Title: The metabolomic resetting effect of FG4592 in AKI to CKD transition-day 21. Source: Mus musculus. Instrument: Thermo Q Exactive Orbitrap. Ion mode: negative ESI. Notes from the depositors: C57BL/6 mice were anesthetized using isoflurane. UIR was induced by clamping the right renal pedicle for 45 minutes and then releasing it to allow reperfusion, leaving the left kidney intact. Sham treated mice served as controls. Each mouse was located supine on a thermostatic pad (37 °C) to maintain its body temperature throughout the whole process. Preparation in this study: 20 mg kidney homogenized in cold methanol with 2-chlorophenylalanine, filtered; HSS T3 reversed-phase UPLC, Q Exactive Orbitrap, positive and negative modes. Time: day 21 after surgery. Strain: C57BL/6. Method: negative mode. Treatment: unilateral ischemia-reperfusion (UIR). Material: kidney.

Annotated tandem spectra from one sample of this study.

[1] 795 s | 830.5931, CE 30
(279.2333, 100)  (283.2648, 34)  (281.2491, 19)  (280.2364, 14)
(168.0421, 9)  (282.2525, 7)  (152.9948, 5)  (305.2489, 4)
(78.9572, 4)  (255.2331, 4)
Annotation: Composition C45H85NO10P-; not identified further. Likely class: Glycerophospholipids.
Assigned peaks: 152.9948 C3H6O5P-

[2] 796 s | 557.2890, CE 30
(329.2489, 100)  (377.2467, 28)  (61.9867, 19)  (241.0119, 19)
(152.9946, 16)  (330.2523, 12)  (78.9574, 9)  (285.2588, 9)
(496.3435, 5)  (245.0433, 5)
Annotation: Fragments are those of a lysophosphatidylglycerol. Mass fits LPG 22:5, C28H47O9P, as [M-H]-.
Assigned peaks: 78.9574 O3P-; 152.9946 C3H6O5P-; 285.2588 C21H33-

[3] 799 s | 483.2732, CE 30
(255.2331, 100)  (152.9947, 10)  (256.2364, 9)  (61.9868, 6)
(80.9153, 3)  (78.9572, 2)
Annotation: lysophosphatidylglycerol; LPG 16:0; C22H45O9P; [M-H]-.
Assigned peaks: 152.9947 C3H6O5P-; 255.2331 C16H31O2-

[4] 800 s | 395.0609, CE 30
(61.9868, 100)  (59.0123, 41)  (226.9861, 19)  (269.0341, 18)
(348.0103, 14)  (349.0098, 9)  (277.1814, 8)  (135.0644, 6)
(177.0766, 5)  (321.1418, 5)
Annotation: Not annotated.

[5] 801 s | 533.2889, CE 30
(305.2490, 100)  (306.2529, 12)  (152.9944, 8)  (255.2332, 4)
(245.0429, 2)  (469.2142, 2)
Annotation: lysophosphatidylglycerol; LPG 20:3; C26H47O9P; [M-H]-. Double-bond position and branching are not determined.
Assigned peaks: 152.9944 C3H6O5P-

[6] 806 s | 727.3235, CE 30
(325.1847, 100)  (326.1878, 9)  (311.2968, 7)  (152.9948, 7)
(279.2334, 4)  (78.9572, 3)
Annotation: No confident match or formula.

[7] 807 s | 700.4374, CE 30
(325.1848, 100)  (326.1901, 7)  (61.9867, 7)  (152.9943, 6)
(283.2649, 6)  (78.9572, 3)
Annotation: Not annotated.

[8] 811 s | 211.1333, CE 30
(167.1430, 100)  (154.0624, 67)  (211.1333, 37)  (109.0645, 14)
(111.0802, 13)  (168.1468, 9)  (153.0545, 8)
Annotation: C12H19O3-; most likely C12H20O3 as [M-H]-. No structure assigned.
Ranked candidates for C12H20O3 [M-H]-: 2-tert-butyl-5,5-dimethyl-4-oxohex-2-enoic acid, CC(C)(C)C(=O)C=C(C(=O)O)C(C)(C)C: 0.06; 3,3-bis(2-methylpropyl)oxolane-2,5-dione, CC(C)CC1(CC(C)C)CC(=O)OC1=O: 0.06; 3,5-ditert-butyl-5-hydroxyfuran-2-one, CC(C)(C)C1=CC(O)(C(C)(C)C)OC1=O: 0.06; 3,4-ditert-butyloxolane-2,5-dione, CC(C)(C)C1C(=O)OC(=O)C1C(C)(C)C: 0.03; something else: 0.79
Assigned peaks: 109.0645 C7H9O-; 111.0802 C7H11O-; 153.0545 C8H9O3-; 167.1430 C11H19O-; 211.1333 precursor

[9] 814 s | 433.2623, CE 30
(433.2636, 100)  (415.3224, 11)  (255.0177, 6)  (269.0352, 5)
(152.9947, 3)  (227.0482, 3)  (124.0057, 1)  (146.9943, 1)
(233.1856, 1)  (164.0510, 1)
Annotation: Unknown.

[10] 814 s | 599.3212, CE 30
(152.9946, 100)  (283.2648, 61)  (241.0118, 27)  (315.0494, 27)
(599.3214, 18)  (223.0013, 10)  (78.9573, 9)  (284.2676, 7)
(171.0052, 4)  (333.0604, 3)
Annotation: [M-H]- of LPI 18:0, C27H53O12P; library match, given at the level the spectrum supports. (lysophosphatidylinositol).
Assigned peaks: 78.9573 O3P-; 152.9946 C3H6O5P-

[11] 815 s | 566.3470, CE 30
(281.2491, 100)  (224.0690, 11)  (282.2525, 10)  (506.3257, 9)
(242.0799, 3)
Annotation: lysophosphatidylcholine; LPC 18:1; C26H52NO7P; [M+HCOO]-.

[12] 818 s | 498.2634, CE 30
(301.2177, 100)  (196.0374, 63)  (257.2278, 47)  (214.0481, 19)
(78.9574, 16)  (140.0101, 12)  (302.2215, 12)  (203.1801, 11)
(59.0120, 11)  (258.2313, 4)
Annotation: Composition C25H41NO7P-; not identified further. Likely class: Glycerophospholipids.
Assigned peaks: 59.0120 C2H3O2-; 78.9574 O3P-; 140.0101 C2H7NO4P-; 203.1801 C15H23-

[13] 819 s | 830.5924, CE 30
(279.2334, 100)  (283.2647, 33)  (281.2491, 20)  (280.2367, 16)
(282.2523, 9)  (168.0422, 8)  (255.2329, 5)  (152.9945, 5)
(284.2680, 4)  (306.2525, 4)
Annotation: Composition C45H85NO10P-; not identified further. Likely class: Glycerophospholipids.
Assigned peaks: 152.9945 C3H6O5P-; 255.2329 C16H31O2-

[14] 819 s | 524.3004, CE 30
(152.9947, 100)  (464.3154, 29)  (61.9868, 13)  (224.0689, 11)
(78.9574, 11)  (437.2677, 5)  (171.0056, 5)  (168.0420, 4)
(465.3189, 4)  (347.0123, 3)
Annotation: Composition C24H47NO9P-; not identified further. Likely class: Glycerophospholipids.
Assigned peaks: 78.9574 O3P-; 152.9947 C3H6O5P-

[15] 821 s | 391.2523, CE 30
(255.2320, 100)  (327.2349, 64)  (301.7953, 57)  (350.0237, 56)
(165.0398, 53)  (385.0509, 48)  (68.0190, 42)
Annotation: Unassigned.

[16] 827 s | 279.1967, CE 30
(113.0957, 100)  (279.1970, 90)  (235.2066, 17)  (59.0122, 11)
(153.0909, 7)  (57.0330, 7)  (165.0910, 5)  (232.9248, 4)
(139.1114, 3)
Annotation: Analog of FA 18:3;O; mass difference -14.0157, -CH2. Likely C17H28O3, observed as [M-H]-. Suggests one CH2 fewer (demethylated form or lower homolog). Treat the relationship as a lead only.
Assigned peaks: 57.0330 C3H5O-; 59.0122 C2H3O2-; 113.0957 C7H13O-; 139.1114 C9H15O-; 153.0909 C9H13O2-; 165.0910 C10H13O2-; 235.2066 C16H27O-; 279.1970 precursor

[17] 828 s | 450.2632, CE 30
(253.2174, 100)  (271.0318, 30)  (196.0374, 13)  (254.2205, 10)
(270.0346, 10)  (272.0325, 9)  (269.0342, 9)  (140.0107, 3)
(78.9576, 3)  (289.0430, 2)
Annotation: lysophosphatidylethanolamine; LPE 16:1; C21H42NO7P; [M-H]-.
Assigned peaks: 253.2174 C16H29O2-

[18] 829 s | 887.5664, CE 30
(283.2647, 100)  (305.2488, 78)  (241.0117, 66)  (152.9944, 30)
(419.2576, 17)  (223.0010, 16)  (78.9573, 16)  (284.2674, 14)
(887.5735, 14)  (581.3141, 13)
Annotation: Fragments are those of a phosphatidylinositol. Mass fits PI 18:0_20:3, C47H85O13P, as [M-H]-.
Assigned peaks: 78.9573 O3P-; 152.9944 C3H6O5P-; 305.2488 C20H33O2-

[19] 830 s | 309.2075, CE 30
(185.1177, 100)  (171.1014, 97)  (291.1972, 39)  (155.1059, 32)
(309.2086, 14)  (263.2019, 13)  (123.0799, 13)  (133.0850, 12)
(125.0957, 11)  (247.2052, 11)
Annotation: Composition C18H29O4-; not identified further.
Assigned peaks: 123.0799 C8H11O-; 125.0957 C8H13O-; 155.1059 C9H15O2-; 171.1014 C9H15O3-; 185.1177 C10H17O3-; 247.2052 C17H27O-

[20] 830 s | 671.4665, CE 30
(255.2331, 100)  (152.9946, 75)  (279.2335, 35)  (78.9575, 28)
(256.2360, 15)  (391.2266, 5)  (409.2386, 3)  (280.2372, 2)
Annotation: Head-group and chain ions give phosphatidic acid: PA 16:0_18:2, C37H69O8P, [M-H]-.
Assigned peaks: 78.9575 O3P-; 152.9946 C3H6O5P-; 255.2331 C16H31O2-
